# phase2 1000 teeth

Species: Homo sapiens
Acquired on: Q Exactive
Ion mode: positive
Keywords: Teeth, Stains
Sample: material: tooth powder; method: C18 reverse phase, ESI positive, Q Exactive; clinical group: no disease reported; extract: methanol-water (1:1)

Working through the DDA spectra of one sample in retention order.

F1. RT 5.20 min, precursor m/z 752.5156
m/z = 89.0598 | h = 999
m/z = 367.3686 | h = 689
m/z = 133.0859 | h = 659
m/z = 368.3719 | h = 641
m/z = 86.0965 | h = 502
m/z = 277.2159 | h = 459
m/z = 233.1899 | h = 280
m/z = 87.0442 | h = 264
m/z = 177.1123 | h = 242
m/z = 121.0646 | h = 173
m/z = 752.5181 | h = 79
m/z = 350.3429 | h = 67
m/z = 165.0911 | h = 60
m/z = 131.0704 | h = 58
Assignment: The ion is C38H74NO13+.

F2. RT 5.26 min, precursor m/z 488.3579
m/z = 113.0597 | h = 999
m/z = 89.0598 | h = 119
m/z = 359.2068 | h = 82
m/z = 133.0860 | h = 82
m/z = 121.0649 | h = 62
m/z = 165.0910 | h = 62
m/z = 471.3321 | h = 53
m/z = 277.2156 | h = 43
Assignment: The ion is C26H50NO7+. Class: Benzene and substituted derivatives.

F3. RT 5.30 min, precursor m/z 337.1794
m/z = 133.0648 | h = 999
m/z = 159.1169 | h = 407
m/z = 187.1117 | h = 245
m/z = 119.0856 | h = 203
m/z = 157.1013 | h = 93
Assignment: Peaks explained: 187.1117 C13H15O+, 159.1169 C12H15+, 157.1013 C12H13+, 133.0648 C9H9O+, 119.0856 C9H11+. Ion formula probably C22H25O3+.

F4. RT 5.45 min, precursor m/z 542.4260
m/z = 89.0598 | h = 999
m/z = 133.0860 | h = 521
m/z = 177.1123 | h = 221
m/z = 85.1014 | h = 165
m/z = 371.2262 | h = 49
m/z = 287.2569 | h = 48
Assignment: C27H60NO9+; most likely C27H56O9 as [M+NH4]+. No structure assigned. Class: Organooxygen compounds.
Structure candidates for C27H56O9 [M+NH4]+, most likely first: CCCCCCCCCCCOCCOCCOCCOCCOCCOCCOCCOCCO 0.18 | CCCCCCCCCC(C)OCCOCCOCCOCCOCCOCCOCCOCCO (in silico) 0.10 | CCCCCCCCC(CC)OCCOCCOCCOCCOCCOCCOCCOCCO (in silico) 0.04 | other 0.68

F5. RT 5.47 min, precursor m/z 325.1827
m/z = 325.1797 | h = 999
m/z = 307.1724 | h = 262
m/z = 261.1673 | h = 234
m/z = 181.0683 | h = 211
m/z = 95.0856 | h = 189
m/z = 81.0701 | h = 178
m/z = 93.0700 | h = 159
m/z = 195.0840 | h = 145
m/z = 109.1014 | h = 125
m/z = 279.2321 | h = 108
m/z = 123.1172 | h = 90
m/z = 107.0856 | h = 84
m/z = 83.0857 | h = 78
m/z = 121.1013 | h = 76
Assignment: No annotation.

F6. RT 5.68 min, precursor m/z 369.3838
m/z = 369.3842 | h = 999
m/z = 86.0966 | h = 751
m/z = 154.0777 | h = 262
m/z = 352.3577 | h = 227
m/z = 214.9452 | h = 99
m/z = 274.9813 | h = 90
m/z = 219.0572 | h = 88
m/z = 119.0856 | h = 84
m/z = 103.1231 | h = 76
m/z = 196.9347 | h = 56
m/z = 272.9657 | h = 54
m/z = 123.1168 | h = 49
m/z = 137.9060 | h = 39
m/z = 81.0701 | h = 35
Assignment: Main product ions: 352.3577 C23H46NO+, 119.0856 C9H11+, 86.0966 C5H12N+. C23H49N2O+; most likely C23H48N2O as [M+H]+. No structure assigned.

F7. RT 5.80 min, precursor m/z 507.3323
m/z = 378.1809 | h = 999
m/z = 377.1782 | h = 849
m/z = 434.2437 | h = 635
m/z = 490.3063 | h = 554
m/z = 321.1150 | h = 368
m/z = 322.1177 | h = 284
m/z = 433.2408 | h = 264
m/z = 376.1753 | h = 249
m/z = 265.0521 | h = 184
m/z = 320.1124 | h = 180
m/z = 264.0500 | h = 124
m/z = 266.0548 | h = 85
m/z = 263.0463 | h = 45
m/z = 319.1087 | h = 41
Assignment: Not annotated.

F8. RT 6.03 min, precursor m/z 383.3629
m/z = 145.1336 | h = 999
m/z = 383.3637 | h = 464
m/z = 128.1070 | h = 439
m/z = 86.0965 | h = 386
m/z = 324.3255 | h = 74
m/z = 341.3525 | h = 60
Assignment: Fragments: 145.1336 C7H17N2O+, 128.1070 C7H14NO+, 86.0965 C5H12N+. C23H47N2O2+; most likely C23H46N2O2 as [M+H]+. No structure assigned.
Structure candidates for C23H46N2O2 [M+H]+, most likely first: CCCCCCCCCCCCCCCC(=O)NCCCCCNC(C)=O (in silico) 0.19 | other 0.81

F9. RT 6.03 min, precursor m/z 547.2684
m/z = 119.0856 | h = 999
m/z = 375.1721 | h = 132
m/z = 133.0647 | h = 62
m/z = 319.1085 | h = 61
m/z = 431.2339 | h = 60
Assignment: No annotation.

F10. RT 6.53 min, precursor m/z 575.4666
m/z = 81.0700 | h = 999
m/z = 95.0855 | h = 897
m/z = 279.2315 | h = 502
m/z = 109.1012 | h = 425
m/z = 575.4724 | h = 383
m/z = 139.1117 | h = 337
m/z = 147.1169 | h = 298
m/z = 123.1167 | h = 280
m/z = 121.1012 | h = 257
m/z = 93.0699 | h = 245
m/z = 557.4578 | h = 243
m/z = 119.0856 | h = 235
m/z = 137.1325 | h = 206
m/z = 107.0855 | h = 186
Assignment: Ion formula probably C36H63O5+.

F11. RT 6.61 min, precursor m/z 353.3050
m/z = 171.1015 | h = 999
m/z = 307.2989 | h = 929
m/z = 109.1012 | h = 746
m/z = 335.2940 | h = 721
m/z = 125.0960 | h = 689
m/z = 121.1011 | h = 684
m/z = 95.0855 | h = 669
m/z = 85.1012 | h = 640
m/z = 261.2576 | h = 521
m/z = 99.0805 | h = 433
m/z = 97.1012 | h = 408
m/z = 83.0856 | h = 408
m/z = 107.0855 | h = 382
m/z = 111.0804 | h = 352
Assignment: Fragment formulas: 307.2989 C21H39O+, 171.1015 C9H15O3+, 109.1012 C8H13+. The ion is C22H41O3+.

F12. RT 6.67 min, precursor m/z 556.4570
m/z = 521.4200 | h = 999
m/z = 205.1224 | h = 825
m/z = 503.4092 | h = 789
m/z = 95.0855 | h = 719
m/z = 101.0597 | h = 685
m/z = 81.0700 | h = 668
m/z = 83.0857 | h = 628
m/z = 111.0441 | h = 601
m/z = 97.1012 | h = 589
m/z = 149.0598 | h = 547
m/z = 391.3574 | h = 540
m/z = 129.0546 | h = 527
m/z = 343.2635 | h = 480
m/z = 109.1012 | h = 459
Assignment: C32H62NO6+; most likely C32H58O6 as [M+NH4]+. No structure assigned.

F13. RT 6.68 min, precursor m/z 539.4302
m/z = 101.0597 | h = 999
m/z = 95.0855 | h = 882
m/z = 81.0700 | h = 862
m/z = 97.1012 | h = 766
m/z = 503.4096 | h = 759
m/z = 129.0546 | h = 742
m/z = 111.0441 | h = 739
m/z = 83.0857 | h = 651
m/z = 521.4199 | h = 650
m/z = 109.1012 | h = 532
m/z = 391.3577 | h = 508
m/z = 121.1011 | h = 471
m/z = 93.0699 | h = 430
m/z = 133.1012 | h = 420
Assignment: Ion formula probably C32H59O6+. Another ion of the same compound would help confirm this.

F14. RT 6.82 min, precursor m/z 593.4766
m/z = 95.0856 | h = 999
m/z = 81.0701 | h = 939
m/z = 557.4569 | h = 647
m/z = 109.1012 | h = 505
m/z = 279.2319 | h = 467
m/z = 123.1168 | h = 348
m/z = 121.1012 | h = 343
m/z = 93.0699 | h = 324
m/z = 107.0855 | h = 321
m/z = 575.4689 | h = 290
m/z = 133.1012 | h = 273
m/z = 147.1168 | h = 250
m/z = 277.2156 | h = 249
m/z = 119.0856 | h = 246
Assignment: Ion formula probably C36H65O6+.

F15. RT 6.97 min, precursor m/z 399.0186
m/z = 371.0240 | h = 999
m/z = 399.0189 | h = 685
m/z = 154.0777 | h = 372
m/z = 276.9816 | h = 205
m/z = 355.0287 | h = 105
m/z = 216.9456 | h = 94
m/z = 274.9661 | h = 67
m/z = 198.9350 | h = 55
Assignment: The ion is best explained as C15H11O13+.

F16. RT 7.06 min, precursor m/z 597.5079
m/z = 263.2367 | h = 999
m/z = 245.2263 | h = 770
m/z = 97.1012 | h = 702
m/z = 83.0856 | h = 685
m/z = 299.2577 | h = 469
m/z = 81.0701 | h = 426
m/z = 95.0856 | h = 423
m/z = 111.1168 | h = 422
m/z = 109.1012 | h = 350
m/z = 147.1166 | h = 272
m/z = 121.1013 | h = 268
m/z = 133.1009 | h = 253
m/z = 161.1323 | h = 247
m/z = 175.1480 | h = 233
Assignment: The ion is C36H69O6+. Class: Fatty Acyls.

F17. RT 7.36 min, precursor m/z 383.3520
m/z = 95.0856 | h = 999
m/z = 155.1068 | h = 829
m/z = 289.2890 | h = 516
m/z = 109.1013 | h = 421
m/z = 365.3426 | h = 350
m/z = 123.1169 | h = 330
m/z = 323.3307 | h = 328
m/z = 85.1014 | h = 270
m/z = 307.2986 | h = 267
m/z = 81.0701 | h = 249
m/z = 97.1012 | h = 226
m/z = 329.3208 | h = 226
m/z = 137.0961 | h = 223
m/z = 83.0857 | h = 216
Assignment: C24H47O3+; most likely C24H46O3 as [M+H]+. No structure assigned.

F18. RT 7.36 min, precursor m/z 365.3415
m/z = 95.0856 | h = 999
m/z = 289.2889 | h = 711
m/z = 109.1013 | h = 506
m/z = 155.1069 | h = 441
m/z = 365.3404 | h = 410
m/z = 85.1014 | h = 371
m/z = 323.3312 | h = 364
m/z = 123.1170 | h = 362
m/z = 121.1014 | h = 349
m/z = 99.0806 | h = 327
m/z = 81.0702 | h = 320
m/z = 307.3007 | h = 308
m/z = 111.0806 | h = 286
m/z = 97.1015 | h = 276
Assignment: The ion is C24H45O2+.

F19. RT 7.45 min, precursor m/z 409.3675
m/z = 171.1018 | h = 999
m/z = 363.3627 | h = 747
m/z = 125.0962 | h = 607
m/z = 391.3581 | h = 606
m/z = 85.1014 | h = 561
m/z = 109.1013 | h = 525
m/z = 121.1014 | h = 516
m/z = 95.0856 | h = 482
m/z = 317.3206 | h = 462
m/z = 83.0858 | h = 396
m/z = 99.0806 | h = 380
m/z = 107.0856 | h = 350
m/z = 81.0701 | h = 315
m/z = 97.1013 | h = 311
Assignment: Fragment formulas: 363.3627 C25H47O+, 171.1018 C9H15O3+, 125.0962 C8H13O+. The ion is C26H49O3+.

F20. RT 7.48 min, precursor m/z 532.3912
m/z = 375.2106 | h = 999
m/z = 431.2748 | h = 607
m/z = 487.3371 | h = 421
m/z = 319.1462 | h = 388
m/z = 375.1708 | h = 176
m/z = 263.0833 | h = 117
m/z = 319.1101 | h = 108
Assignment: No confident match or formula.

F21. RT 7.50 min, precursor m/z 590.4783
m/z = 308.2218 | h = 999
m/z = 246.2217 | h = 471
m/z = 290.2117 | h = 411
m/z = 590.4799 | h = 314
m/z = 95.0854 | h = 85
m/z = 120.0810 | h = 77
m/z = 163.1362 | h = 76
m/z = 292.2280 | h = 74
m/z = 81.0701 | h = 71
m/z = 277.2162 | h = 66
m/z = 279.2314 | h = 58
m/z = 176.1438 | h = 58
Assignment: Fragment formulas: 308.2218 C18H30NO3+, 290.2117 C18H28NO2+, 246.2217 C17H28N+. The ion is C36H64NO5+.

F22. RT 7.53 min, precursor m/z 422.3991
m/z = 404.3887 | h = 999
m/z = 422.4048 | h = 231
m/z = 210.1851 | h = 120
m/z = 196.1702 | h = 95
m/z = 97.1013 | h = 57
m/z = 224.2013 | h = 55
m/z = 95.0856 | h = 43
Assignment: Main product ions: 404.3887 C27H50NO+, 210.1851 C13H24NO+. The ion is C27H52NO2+.

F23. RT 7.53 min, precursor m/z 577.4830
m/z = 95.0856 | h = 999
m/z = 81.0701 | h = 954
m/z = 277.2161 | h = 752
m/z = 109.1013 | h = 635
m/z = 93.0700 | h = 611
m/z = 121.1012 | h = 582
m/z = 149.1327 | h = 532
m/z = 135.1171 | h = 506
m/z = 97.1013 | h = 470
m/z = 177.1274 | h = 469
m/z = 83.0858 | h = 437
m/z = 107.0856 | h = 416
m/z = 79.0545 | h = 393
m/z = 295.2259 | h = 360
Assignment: Ion formula probably C36H65O5+. Another ion of the same compound would help confirm this.

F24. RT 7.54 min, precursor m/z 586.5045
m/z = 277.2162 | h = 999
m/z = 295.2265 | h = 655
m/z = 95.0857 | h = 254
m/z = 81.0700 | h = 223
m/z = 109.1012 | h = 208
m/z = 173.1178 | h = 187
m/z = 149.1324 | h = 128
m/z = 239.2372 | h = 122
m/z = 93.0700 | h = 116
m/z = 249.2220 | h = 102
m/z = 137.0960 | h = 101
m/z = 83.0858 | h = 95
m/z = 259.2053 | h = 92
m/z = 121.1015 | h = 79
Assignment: C34H68NO6+; most likely C34H64O6 as [M+NH4]+. No structure assigned. Class: Fatty Acyls.

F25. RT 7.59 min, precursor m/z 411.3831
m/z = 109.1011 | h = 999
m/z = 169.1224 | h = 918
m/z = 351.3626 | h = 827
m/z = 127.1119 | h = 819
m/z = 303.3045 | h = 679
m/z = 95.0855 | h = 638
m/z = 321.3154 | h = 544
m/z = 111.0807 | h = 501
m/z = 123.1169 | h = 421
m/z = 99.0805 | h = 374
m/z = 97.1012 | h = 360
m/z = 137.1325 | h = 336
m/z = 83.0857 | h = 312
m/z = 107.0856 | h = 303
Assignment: The ion is C26H51O3+.

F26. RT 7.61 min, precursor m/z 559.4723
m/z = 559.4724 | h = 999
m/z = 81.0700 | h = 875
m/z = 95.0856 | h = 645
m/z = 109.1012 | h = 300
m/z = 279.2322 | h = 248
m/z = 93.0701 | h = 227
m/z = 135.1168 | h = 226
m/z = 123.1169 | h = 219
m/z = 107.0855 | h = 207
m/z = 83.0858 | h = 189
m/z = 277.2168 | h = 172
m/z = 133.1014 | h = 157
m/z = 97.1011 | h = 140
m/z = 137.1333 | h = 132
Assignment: The ion is C36H63O4+. Class: Fatty Acyls.

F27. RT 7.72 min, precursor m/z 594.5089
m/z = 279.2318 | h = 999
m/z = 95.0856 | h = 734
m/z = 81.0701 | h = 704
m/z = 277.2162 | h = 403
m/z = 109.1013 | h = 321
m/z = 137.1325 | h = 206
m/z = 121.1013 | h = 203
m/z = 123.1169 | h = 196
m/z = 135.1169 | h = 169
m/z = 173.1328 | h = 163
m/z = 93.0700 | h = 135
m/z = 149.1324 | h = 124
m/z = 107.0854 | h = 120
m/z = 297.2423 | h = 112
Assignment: Fragment formulas: 279.2318 C18H31O2+, 95.0856 C7H11+. C36H68NO5+; most likely C36H64O5 as [M+NH4]+. No structure assigned.

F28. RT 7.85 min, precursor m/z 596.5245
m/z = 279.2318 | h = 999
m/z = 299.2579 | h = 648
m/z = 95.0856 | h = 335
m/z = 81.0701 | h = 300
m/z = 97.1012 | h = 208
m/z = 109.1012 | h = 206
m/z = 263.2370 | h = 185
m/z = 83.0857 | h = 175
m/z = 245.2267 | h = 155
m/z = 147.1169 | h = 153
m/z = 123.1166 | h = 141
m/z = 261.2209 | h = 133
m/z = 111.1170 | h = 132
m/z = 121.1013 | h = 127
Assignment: Main product ions: 299.2579 C18H35O3+, 279.2318 C18H31O2+, 109.1012 C8H13+, 97.1012 C7H13+, 95.0856 C7H11+, 81.0701 C6H9+. C36H70NO5+; most likely C36H66O5 as [M+NH4]+. No structure assigned.
Structure candidates for C36H66O5 [M+NH4]+, most likely first: CCCCCC=CCC(CCCCCCCCC(=O)O)OC(CC=CCCCCC)CCCCCCCCC(=O)O 0.08 | CCCCCCC(O)CC=CCCCCCCCC(=O)OC(CC=CCCCCCCCC(=O)O)CCCCCC 0.06 | 13-[(Z)-13-hydroxyoctadec-9-enoyl]oxyoctadec-9-enoic acid, CCCCCC(O)CCC=CCCCCCCCC(=O)OC(CCC=CCCCCCCCC(=O)O)CCCCC 0.03 | other 0.83

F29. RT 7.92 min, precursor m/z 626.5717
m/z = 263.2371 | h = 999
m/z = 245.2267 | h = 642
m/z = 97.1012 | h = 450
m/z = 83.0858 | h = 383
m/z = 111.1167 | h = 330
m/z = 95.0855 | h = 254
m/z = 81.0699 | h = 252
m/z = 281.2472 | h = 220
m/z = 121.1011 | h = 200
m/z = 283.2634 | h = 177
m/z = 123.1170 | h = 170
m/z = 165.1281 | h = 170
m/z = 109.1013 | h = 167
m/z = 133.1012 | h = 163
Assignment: Fragments: 263.2371 C18H31O+, 245.2267 C18H29+, 97.1012 C7H13+, 83.0858 C6H11+. C38H76NO5+; most likely C38H72O5 as [M+NH4]+. No structure assigned. Class: Fatty Acyls.

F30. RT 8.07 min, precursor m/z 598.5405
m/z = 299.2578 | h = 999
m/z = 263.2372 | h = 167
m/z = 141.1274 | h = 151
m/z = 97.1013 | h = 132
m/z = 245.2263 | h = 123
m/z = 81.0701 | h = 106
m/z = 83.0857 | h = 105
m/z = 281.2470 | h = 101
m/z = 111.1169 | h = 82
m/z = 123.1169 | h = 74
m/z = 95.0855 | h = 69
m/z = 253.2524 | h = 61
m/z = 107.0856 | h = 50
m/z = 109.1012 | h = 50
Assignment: C36H72NO5+; most likely C36H68O5 as [M+NH4]+. No structure assigned.

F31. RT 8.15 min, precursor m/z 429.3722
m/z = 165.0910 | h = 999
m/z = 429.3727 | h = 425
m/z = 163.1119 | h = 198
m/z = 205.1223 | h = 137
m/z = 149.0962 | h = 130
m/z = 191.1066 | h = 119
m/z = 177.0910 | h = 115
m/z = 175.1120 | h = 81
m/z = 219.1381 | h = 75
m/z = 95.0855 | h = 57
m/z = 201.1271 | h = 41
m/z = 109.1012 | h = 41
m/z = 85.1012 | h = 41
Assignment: Fragments: 205.1223 C13H17O2+, 165.0910 C10H13O2+, 163.1119 C11H15O+. The ion is C29H49O2+. Class: Prenol lipids.

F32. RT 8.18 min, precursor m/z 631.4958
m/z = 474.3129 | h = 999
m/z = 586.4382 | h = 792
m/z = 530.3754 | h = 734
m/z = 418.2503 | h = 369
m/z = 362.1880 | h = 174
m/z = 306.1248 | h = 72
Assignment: Unassigned.

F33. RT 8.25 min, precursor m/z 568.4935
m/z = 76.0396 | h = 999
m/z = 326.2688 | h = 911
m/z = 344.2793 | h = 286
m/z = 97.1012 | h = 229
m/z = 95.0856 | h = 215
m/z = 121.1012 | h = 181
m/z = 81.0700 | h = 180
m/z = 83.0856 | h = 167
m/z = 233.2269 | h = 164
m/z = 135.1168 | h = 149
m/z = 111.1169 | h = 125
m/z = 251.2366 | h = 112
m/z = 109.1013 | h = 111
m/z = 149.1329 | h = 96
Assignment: Fragments: 344.2793 C19H38NO4+, 326.2688 C19H36NO3+, 121.1012 C9H13+, 97.1012 C7H13+, 95.0856 C7H11+, 76.0396 C2H6NO2+. The ion is C34H66NO5+. Class: Carboxylic acids and derivatives.
